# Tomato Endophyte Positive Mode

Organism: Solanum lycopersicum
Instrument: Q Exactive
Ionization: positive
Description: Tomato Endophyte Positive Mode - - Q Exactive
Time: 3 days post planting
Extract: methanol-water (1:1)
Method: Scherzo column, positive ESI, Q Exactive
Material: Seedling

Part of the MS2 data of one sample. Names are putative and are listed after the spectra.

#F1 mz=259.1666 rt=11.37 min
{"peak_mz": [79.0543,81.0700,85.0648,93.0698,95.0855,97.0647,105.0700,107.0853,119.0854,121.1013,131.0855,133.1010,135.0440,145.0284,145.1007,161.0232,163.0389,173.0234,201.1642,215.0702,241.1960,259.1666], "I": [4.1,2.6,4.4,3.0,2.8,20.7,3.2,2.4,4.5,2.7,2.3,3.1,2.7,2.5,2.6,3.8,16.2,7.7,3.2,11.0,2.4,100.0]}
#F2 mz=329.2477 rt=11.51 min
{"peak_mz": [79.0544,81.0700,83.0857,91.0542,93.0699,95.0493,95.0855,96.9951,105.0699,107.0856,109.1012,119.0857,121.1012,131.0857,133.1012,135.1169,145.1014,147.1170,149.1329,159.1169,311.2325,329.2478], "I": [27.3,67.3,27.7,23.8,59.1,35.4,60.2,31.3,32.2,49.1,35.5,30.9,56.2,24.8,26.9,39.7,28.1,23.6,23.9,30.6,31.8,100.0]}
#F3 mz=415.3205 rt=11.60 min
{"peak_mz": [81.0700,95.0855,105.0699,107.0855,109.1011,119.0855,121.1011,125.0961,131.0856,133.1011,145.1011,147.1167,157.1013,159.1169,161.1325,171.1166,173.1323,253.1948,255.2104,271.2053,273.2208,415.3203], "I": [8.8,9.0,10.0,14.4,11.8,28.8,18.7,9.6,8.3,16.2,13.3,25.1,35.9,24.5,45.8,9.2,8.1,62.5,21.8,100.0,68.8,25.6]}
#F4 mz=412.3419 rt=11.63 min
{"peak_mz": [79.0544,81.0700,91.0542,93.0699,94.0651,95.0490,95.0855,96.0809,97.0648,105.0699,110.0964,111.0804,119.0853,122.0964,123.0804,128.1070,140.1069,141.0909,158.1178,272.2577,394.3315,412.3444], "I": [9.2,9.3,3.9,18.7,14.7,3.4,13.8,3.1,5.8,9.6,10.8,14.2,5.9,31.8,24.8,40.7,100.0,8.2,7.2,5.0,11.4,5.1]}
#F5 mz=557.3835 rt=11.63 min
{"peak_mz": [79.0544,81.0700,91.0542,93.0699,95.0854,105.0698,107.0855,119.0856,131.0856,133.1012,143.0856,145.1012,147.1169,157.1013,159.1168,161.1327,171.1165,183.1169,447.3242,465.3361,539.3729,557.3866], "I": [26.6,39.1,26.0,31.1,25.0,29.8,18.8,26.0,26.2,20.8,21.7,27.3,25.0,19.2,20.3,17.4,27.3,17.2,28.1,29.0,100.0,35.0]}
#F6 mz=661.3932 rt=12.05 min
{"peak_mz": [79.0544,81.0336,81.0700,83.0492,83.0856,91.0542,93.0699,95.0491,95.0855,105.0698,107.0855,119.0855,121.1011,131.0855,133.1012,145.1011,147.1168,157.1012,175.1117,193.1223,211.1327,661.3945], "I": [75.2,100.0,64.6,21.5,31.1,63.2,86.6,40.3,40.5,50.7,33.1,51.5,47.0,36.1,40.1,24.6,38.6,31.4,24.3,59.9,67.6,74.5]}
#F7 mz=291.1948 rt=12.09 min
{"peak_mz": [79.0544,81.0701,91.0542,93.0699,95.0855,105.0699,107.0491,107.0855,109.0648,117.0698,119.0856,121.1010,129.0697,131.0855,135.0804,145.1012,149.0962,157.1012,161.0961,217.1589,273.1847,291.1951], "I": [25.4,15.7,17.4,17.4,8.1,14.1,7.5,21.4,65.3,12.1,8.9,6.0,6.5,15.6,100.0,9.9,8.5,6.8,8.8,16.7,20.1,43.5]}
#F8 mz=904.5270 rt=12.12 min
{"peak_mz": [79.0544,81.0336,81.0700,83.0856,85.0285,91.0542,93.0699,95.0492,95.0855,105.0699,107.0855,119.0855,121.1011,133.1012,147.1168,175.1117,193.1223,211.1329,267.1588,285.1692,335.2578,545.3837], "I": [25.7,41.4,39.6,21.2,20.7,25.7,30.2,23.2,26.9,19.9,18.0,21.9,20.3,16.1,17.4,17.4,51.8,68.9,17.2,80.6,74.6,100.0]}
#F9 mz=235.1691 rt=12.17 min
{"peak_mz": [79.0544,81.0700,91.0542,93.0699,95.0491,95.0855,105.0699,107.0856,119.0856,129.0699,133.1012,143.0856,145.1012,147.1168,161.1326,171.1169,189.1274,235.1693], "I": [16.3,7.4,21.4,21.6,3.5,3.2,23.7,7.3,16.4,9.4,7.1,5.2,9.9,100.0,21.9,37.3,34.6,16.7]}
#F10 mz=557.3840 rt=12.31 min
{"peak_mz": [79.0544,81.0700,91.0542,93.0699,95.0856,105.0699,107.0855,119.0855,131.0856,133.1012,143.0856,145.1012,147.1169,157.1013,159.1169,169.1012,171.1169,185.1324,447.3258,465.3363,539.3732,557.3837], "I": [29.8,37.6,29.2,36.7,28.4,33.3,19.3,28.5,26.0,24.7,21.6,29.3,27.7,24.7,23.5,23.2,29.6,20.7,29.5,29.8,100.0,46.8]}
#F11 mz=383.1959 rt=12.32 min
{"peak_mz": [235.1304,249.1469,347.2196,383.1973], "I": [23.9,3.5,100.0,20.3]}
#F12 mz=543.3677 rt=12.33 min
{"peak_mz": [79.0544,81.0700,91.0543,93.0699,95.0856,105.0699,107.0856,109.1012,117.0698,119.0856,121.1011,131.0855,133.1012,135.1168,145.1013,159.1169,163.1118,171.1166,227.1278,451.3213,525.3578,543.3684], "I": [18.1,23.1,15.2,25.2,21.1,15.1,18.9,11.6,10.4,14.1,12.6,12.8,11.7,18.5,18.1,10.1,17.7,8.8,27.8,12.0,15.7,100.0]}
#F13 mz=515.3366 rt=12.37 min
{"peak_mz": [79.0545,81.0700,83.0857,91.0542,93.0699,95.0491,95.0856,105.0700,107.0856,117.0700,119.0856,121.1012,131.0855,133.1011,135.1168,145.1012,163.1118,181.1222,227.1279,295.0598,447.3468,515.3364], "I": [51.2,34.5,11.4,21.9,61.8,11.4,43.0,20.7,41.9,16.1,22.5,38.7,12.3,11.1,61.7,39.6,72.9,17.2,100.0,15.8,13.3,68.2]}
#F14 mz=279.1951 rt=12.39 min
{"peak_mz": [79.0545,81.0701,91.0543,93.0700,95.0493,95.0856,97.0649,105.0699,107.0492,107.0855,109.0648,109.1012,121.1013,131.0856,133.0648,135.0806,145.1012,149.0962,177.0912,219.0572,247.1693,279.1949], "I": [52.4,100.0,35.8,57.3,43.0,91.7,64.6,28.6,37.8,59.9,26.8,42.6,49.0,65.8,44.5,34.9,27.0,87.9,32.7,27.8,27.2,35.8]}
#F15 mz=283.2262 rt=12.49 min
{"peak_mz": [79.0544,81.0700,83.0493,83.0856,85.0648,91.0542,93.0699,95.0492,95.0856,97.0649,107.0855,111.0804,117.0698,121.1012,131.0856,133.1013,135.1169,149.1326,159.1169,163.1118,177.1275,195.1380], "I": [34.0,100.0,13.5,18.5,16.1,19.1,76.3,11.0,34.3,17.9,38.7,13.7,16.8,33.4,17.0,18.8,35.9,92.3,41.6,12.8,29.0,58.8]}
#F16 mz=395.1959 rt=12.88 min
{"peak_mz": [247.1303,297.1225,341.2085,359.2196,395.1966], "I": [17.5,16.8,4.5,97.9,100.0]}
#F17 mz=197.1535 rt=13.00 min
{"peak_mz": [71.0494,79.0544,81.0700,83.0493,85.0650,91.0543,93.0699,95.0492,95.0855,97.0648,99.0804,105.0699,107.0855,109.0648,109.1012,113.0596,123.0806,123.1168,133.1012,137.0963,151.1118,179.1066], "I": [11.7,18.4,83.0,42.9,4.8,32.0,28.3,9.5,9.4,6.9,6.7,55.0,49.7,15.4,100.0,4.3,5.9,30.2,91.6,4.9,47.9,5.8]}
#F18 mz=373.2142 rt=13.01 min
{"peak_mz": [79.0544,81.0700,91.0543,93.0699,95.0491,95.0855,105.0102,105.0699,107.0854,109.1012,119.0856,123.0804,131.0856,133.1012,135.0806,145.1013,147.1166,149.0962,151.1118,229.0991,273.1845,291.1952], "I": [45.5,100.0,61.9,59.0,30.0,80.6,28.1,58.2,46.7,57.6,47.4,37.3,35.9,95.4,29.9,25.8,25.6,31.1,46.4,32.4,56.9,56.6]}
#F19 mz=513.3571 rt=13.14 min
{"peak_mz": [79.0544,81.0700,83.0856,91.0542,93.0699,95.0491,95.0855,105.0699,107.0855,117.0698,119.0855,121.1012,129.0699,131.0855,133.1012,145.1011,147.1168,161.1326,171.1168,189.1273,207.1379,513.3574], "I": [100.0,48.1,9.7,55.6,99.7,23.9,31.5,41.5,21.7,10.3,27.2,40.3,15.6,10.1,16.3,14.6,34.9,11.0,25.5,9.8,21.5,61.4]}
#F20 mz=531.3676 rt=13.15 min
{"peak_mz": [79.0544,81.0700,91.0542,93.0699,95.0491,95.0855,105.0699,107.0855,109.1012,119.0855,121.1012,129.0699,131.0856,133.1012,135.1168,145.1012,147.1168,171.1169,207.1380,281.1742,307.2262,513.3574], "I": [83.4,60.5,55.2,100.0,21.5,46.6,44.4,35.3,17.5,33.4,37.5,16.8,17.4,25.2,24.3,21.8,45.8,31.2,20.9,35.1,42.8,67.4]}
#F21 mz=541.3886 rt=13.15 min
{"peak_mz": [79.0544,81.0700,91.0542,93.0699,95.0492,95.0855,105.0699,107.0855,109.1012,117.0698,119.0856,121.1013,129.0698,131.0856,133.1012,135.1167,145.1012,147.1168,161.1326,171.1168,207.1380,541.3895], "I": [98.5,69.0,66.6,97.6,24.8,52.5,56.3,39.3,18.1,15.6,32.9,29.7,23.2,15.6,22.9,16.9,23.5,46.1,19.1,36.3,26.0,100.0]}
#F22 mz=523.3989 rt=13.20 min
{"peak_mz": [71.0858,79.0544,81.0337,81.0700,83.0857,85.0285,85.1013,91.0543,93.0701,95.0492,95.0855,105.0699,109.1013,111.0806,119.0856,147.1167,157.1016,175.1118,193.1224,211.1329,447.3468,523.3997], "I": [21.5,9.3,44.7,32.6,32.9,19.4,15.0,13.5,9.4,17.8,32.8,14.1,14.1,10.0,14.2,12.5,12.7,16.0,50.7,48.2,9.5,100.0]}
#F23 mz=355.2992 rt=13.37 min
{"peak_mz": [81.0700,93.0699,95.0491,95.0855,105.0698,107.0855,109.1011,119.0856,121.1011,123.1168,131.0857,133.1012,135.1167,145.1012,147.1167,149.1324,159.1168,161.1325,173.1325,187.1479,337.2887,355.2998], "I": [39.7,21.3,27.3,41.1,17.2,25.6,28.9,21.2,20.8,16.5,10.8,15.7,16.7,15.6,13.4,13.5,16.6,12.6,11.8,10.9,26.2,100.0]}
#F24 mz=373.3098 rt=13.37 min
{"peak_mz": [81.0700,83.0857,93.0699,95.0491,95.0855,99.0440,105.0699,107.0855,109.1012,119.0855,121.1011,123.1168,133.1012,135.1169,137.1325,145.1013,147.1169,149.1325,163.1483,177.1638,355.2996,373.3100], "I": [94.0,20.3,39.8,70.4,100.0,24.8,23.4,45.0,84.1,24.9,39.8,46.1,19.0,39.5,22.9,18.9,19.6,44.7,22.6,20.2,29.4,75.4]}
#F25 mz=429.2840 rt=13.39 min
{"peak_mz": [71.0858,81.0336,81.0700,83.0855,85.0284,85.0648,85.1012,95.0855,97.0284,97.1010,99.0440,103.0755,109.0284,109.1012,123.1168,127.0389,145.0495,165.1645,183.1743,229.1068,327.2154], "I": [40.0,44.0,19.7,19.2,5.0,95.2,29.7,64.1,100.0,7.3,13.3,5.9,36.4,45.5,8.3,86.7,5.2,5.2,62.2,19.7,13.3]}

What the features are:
F1 (259.1666): Ion formula C15H24NaO2+; adduct and structure open. This ion alone may not settle the call.
Peak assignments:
- 259.1666 C15H24NaO2+ precursor
- 201.1642 C15H21+ (loss of H3NaO2)
- 145.1007 C11H13+
- 133.1010 C10H13+
- 131.0855 C10H11+
- 121.1013 C9H13+
- 119.0854 C9H11+
- 107.0853 C8H11+
- 105.0700 C8H9+
- 97.0647 C6H9O+
- 95.0855 C7H11+
- 93.0698 C7H9+
- 85.0648 C5H9O+
- 81.0700 C6H9+
- 79.0543 C6H7+
F2 (329.2477): Ion formula C22H33O2+; adduct and structure open.
Peak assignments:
- 329.2478 C22H33O2+ precursor
- 159.1169 C12H15+
- 149.1329 C11H17+
- 147.1170 C11H15+
- 145.1014 C11H13+
- 135.1169 C10H15+
- 133.1012 C10H13+
- 131.0857 C10H11+
- 121.1012 C9H13+
- 119.0857 C9H11+
- 109.1012 C8H13+
- 107.0856 C8H11+
- 105.0699 C8H9+
- 95.0855 C7H11+
- 95.0493 C6H7O+
- 93.0699 C7H9+
- 91.0542 C7H7+
- 83.0857 C6H11+
- 81.0700 C6H9+
- 79.0544 C6H7+
F3 (415.3205): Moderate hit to diosgenin, C12(C)CCC3C(CC=C4CC(O)CCC43C)C1CC1OC3(CCC(C)CO3)C(C)C12; C27H42O3 as [M+H]+. The formula is firmer than the structure. Belongs to Lipids and lipid-like molecules / Prenol lipids.
Peak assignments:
- 415.3203 C27H43O3+ precursor
- 271.2053 C19H27O+
- 253.1948 C19H25+
- 173.1323 C13H17+
- 171.1166 C13H15+
- 161.1325 C12H17+
- 159.1169 C12H15+
- 157.1013 C12H13+
- 147.1167 C11H15+
- 145.1011 C11H13+
- 133.1011 C10H13+
- 131.0856 C10H11+
- 121.1011 C9H13+
- 119.0855 C9H11+
- 109.1011 C8H13+
- 107.0855 C8H11+
- 105.0699 C8H9+
- 95.0855 C7H11+
- 81.0700 C6H9+
F4 (412.3419): Ion formula C24H46NO4+; adduct and structure open.
Peak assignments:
- 412.3444 C24H46NO4+ precursor
- 394.3315 C24H44NO3+ (loss of H2O)
- 272.2577 C16H34NO2+
- 158.1178 C8H16NO2+
- 141.0909 C8H13O2+
- 140.1069 C8H14NO+
- 128.1070 C7H14NO+
- 123.0804 C8H11O+
- 122.0964 C8H12N+
- 119.0853 C9H11+
- 111.0804 C7H11O+
- 110.0964 C7H12N+
- 105.0699 C8H9+
- 97.0648 C6H9O+
- 95.0855 C7H11+
- 94.0651 C6H8N+
- 93.0699 C7H9+
- 81.0700 C6H9+
- 79.0544 C6H7+
F5 (557.3835): Ion formula C34H53O6+; adduct and structure open.
Peak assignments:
- 557.3866 C34H53O6+ precursor
- 539.3729 C34H51O5+ (loss of H2O)
- 465.3361 C31H45O3+ (loss of C3H8O3)
- 447.3242 C31H43O2+
- 183.1169 C14H15+
- 171.1165 C13H15+
- 161.1327 C12H17+
- 159.1168 C12H15+
- 157.1013 C12H13+
- 147.1169 C11H15+
- 145.1012 C11H13+
- 143.0856 C11H11+
- 133.1012 C10H13+
- 131.0856 C10H11+
- 119.0856 C9H11+
- 107.0855 C8H11+
- 105.0698 C8H9+
- 95.0854 C7H11+
- 93.0699 C7H9+
- 91.0542 C7H7+
- 81.0700 C6H9+
- 79.0544 C6H7+
F6 (661.3932): Ion formula C37H57O10+; adduct and structure open.
Peak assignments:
- 661.3945 C37H57O10+ precursor
- 211.1327 C12H19O3+
- 193.1223 C12H17O2+
- 175.1117 C12H15O+
- 157.1012 C12H13+
- 147.1168 C11H15+
- 145.1011 C11H13+
- 133.1012 C10H13+
- 131.0855 C10H11+
- 121.1011 C9H13+
- 119.0855 C9H11+
- 107.0855 C8H11+
- 105.0698 C8H9+
- 95.0855 C7H11+
- 95.0491 C6H7O+
- 93.0699 C7H9+
- 91.0542 C7H7+
- 83.0856 C6H11+
- 83.0492 C5H7O+
- 81.0700 C6H9+
- 81.0336 C5H5O+
- 79.0544 C6H7+
F7 (291.1948): Level 3: related to the [M+H]+ ion of nandrolone, CC12CCC3C4=C(CCC3C1CCC2O)CC(=O)CC4, with +O (+15.9949 Da). Formula C18H26O3, [M+H]+. Treat the relationship as a lead only.
Peak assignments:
- 291.1951 C18H27O3+ precursor
- 273.1847 C18H25O2+ (loss of H2O)
- 161.0961 C11H13O+
- 157.1012 C12H13+
- 149.0962 C10H13O+
- 145.1012 C11H13+
- 135.0804 C9H11O+
- 131.0855 C10H11+
- 129.0697 C10H9+
- 121.1010 C9H13+
- 119.0856 C9H11+
- 117.0698 C9H9+
- 109.0648 C7H9O+
- 107.0855 C8H11+
- 107.0491 C7H7O+
- 105.0699 C8H9+
- 95.0855 C7H11+
- 93.0699 C7H9+
- 91.0542 C7H7+
- 81.0701 C6H9+
- 79.0544 C6H7+
F8 (904.5270): Ion C45H78NO17+, likely [M+NH4]+ of C45H74O17; structure open.
Peak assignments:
- 545.3837 C33H53O6+
- 335.2578 C21H35O3+
- 285.1692 C15H25O5+
- 267.1588 C15H23O4+
- 211.1329 C12H19O3+
- 193.1223 C12H17O2+
- 175.1117 C12H15O+
- 147.1168 C11H15+
- 133.1012 C10H13+
- 121.1011 C9H13+
- 119.0855 C9H11+
- 107.0855 C8H11+
- 105.0699 C8H9+
- 95.0855 C7H11+
- 95.0492 C6H7O+
- 93.0699 C7H9+
- 91.0542 C7H7+
- 85.0285 C4H5O2+
- 83.0856 C6H11+
- 81.0700 C6H9+
- 81.0336 C5H5O+
- 79.0544 C6H7+
F9 (235.1691): Ion formula C15H23O2+; adduct and structure open.
Peak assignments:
- 235.1693 C15H23O2+ precursor
- 189.1274 C13H17O+ (loss of C2H6O)
- 171.1169 C13H15+ (loss of C2H8O2)
- 161.1326 C12H17+ (loss of C3H6O2)
- 147.1168 C11H15+ (loss of C4H8O2)
- 145.1012 C11H13+ (loss of C4H10O2)
- 133.1012 C10H13+
- 129.0699 C10H9+
- 119.0856 C9H11+
- 107.0856 C8H11+
- 105.0699 C8H9+
- 93.0699 C7H9+
- 91.0542 C7H7+
- 81.0700 C6H9+
- 79.0544 C6H7+
F10 (557.3840): Ion formula C34H53O6+; adduct and structure open.
Peak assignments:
- 557.3837 C34H53O6+ precursor
- 539.3732 C34H51O5+ (loss of H2O)
- 465.3363 C31H45O3+ (loss of C3H8O3)
- 447.3258 C31H43O2+
- 185.1324 C14H17+
- 171.1169 C13H15+
- 169.1012 C13H13+
- 159.1169 C12H15+
- 157.1013 C12H13+
- 147.1169 C11H15+
- 145.1012 C11H13+
- 143.0856 C11H11+
- 133.1012 C10H13+
- 131.0856 C10H11+
- 119.0855 C9H11+
- 107.0855 C8H11+
- 105.0699 C8H9+
- 95.0856 C7H11+
- 93.0699 C7H9+
- 91.0542 C7H7+
- 81.0700 C6H9+
- 79.0544 C6H7+
F11 (383.1959): Ion C19H33ClNaO4+, likely [M+Na]+ of C19H33ClO4; structure open.
Peak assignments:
- 383.1973 C19H33ClNaO4+ precursor
- 347.2196 C19H32NaO4+ (loss of HCl)
- 235.1304 C12H20NaO3+
F12 (543.3677): Ion formula C33H51O6+; adduct and structure open.
Peak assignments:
- 543.3684 C33H51O6+ precursor
- 525.3578 C33H49O5+ (loss of H2O)
- 451.3213 C30H43O3+ (loss of C3H8O3)
- 227.1278 C12H19O4+
- 171.1166 C13H15+
- 163.1118 C11H15O+
- 159.1169 C12H15+
- 145.1013 C11H13+
- 135.1168 C10H15+
- 133.1012 C10H13+
- 131.0855 C10H11+
- 121.1011 C9H13+
- 119.0856 C9H11+
- 117.0698 C9H9+
- 109.1012 C8H13+
- 107.0856 C8H11+
- 105.0699 C8H9+
- 95.0856 C7H11+
- 93.0699 C7H9+
- 91.0543 C7H7+
- 81.0700 C6H9+
- 79.0544 C6H7+
F13 (515.3366): Ion formula C31H47O6+; adduct and structure open.
Peak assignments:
- 515.3364 C31H47O6+ precursor
- 227.1279 C12H19O4+
- 181.1222 C11H17O2+
- 163.1118 C11H15O+
- 145.1012 C11H13+
- 135.1168 C10H15+
- 133.1011 C10H13+
- 131.0855 C10H11+
- 121.1012 C9H13+
- 119.0856 C9H11+
- 117.0700 C9H9+
- 107.0856 C8H11+
- 105.0700 C8H9+
- 95.0856 C7H11+
- 95.0491 C6H7O+
- 93.0699 C7H9+
- 91.0542 C7H7+
- 83.0857 C6H11+
- 81.0700 C6H9+
- 79.0545 C6H7+
F14 (279.1951): Ion formula C17H27O3+; adduct and structure open.
Peak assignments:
- 279.1949 C17H27O3+ precursor
- 247.1693 C16H23O2+ (loss of CH4O)
- 177.0912 C11H13O2+
- 149.0962 C10H13O+
- 145.1012 C11H13+
- 135.0806 C9H11O+
- 133.0648 C9H9O+
- 131.0856 C10H11+
- 121.1013 C9H13+
- 109.1012 C8H13+
- 109.0648 C7H9O+
- 107.0855 C8H11+
- 107.0492 C7H7O+
- 105.0699 C8H9+
- 97.0649 C6H9O+
- 95.0856 C7H11+
- 95.0493 C6H7O+
- 93.0700 C7H9+
- 91.0543 C7H7+
- 81.0701 C6H9+
- 79.0545 C6H7+
F15 (283.2262): Ion formula probably C17H31O3+.
Peak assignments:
- 195.1380 C12H19O2+ (loss of C5H12O)
- 149.1326 C11H17+
- 135.1169 C10H15+
- 133.1013 C10H13+
- 131.0856 C10H11+
- 121.1012 C9H13+
- 117.0698 C9H9+
- 111.0804 C7H11O+
- 107.0855 C8H11+
- 97.0649 C6H9O+
- 95.0856 C7H11+
- 95.0492 C6H7O+
- 93.0699 C7H9+
- 91.0542 C7H7+
- 85.0648 C5H9O+
- 83.0856 C6H11+
- 83.0493 C5H7O+
- 81.0700 C6H9+
- 79.0544 C6H7+
F16 (395.1959): Ion C20H33ClNaO4+, likely [M+Na]+ of C20H33ClO4; structure open.
Peak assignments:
- 395.1966 C20H33ClNaO4+ precursor
- 359.2196 C20H32NaO4+ (loss of HCl)
- 297.1225 C14H23ClNaO3+ (loss of C6H10O)
- 247.1303 C13H20NaO3+
F17 (197.1535): Ion formula C12H21O2+; adduct and structure open.
Peak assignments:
- 151.1118 C10H15O+ (loss of C2H6O)
- 137.0963 C9H13O+ (loss of C3H8O)
- 133.1012 C10H13+ (loss of C2H8O2)
- 123.1168 C9H15+ (loss of C3H6O2)
- 123.0806 C8H11O+ (loss of C4H10O)
- 113.0596 C6H9O2+ (loss of C6H12)
- 109.1012 C8H13+ (loss of C4H8O2)
- 109.0648 C7H9O+ (loss of C5H12O)
- 107.0855 C8H11+ (loss of C4H10O2)
- 105.0699 C8H9+ (loss of C4H12O2)
- 99.0804 C6H11O+ (loss of C6H10O)
- 97.0648 C6H9O+
- 95.0855 C7H11+
- 95.0492 C6H7O+
- 93.0699 C7H9+
- 91.0543 C7H7+
- 85.0650 C5H9O+
- 83.0493 C5H7O+
- 81.0700 C6H9+
- 79.0544 C6H7+
- 71.0494 C4H7O+
F18 (373.2142): Ion formula probably C21H34KO3+.
Peak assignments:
- 291.1952 C18H27O3+ (loss of C3H7K)
- 273.1845 C18H25O2+
- 229.0991 C13H18KO+
- 151.1118 C10H15O+
- 149.0962 C10H13O+
- 147.1166 C11H15+
- 145.1013 C11H13+
- 135.0806 C9H11O+
- 133.1012 C10H13+
- 131.0856 C10H11+
- 123.0804 C8H11O+
- 119.0856 C9H11+
- 109.1012 C8H13+
- 107.0854 C8H11+
- 105.0699 C8H9+
- 105.0102 C5H6K+
- 95.0855 C7H11+
- 95.0491 C6H7O+
- 93.0699 C7H9+
- 91.0543 C7H7+
- 81.0700 C6H9+
- 79.0544 C6H7+
F19 (513.3571): Ion formula C32H49O5+; adduct and structure open.
Peak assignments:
- 513.3574 C32H49O5+ precursor
- 207.1379 C13H19O2+
- 189.1273 C13H17O+
- 171.1168 C13H15+
- 161.1326 C12H17+
- 147.1168 C11H15+
- 145.1011 C11H13+
- 133.1012 C10H13+
- 131.0855 C10H11+
- 129.0699 C10H9+
- 121.1012 C9H13+
- 119.0855 C9H11+
- 117.0698 C9H9+
- 107.0855 C8H11+
- 105.0699 C8H9+
- 95.0855 C7H11+
- 95.0491 C6H7O+
- 93.0699 C7H9+
- 91.0542 C7H7+
- 83.0856 C6H11+
- 81.0700 C6H9+
- 79.0544 C6H7+
F20 (531.3676): Ion formula C32H51O6+; adduct and structure open.
Peak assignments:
- 513.3574 C32H49O5+ (loss of H2O)
- 307.2262 C19H31O3+
- 281.1742 C16H25O4+
- 207.1380 C13H19O2+
- 171.1169 C13H15+
- 147.1168 C11H15+
- 145.1012 C11H13+
- 135.1168 C10H15+
- 133.1012 C10H13+
- 131.0856 C10H11+
- 129.0699 C10H9+
- 121.1012 C9H13+
- 119.0855 C9H11+
- 109.1012 C8H13+
- 107.0855 C8H11+
- 105.0699 C8H9+
- 95.0855 C7H11+
- 95.0491 C6H7O+
- 93.0699 C7H9+
- 91.0542 C7H7+
- 81.0700 C6H9+
- 79.0544 C6H7+
F21 (541.3886): Ion formula C34H53O5+; adduct and structure open.
Peak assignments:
- 541.3895 C34H53O5+ precursor
- 207.1380 C13H19O2+
- 171.1168 C13H15+
- 161.1326 C12H17+
- 147.1168 C11H15+
- 145.1012 C11H13+
- 135.1167 C10H15+
- 133.1012 C10H13+
- 131.0856 C10H11+
- 129.0698 C10H9+
- 121.1013 C9H13+
- 119.0856 C9H11+
- 117.0698 C9H9+
- 109.1012 C8H13+
- 107.0855 C8H11+
- 105.0699 C8H9+
- 95.0855 C7H11+
- 95.0492 C6H7O+
- 93.0699 C7H9+
- 91.0542 C7H7+
- 81.0700 C6H9+
- 79.0544 C6H7+
F22 (523.3989): Ion formula C31H55O6+; adduct and structure open.
Peak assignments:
- 523.3997 C31H55O6+ precursor
- 447.3468 C28H47O4+ (loss of C3H8O2)
- 211.1329 C12H19O3+
- 193.1224 C12H17O2+
- 175.1118 C12H15O+
- 157.1016 C12H13+
- 147.1167 C11H15+
- 119.0856 C9H11+
- 111.0806 C7H11O+
- 109.1013 C8H13+
- 105.0699 C8H9+
- 95.0855 C7H11+
- 95.0492 C6H7O+
- 93.0701 C7H9+
- 91.0543 C7H7+
- 85.1013 C6H13+
- 85.0285 C4H5O2+
- 83.0857 C6H11+
- 81.0700 C6H9+
- 81.0337 C5H5O+
- 79.0544 C6H7+
- 71.0858 C5H11+
F23 (355.2992): Ion formula C25H39O+; adduct and structure open.
Peak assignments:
- 355.2998 C25H39O+ precursor
- 337.2887 C25H37+ (loss of H2O)
- 187.1479 C14H19+
- 173.1325 C13H17+
- 161.1325 C12H17+
- 159.1168 C12H15+
- 149.1324 C11H17+
- 147.1167 C11H15+
- 145.1012 C11H13+
- 135.1167 C10H15+
- 133.1012 C10H13+
- 131.0857 C10H11+
- 123.1168 C9H15+
- 121.1011 C9H13+
- 119.0856 C9H11+
- 109.1011 C8H13+
- 107.0855 C8H11+
- 105.0698 C8H9+
- 95.0855 C7H11+
- 95.0491 C6H7O+
- 93.0699 C7H9+
- 81.0700 C6H9+
F24 (373.3098): Ion formula C25H41O2+; adduct and structure open. Likely class: Prenol lipids.
Peak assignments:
- 373.3100 C25H41O2+ precursor
- 355.2996 C25H39O+ (loss of H2O)
- 177.1638 C13H21+
- 163.1483 C12H19+
- 149.1325 C11H17+
- 147.1169 C11H15+
- 145.1013 C11H13+
- 137.1325 C10H17+
- 135.1169 C10H15+
- 133.1012 C10H13+
- 123.1168 C9H15+
- 121.1011 C9H13+
- 119.0855 C9H11+
- 109.1012 C8H13+
- 107.0855 C8H11+
- 105.0699 C8H9+
- 99.0440 C5H7O2+
- 95.0855 C7H11+
- 95.0491 C6H7O+
- 93.0699 C7H9+
- 83.0857 C6H11+
- 81.0700 C6H9+
F25 (429.2840): Ion formula C23H41O7+; adduct and structure open.
Peak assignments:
- 327.2154 C18H31O5+
- 229.1068 C11H17O5+
- 183.1743 C12H23O+
- 165.1645 C12H21+
- 145.0495 C6H9O4+
- 127.0389 C6H7O3+
- 123.1168 C9H15+
- 109.1012 C8H13+
- 109.0284 C6H5O2+
- 103.0755 C5H11O2+
- 99.0440 C5H7O2+
- 97.1010 C7H13+
- 97.0284 C5H5O2+
- 95.0855 C7H11+
- 85.1012 C6H13+
- 85.0648 C5H9O+
- 85.0284 C4H5O2+
- 83.0855 C6H11+
- 81.0700 C6H9+
- 81.0336 C5H5O+
- 71.0858 C5H11+
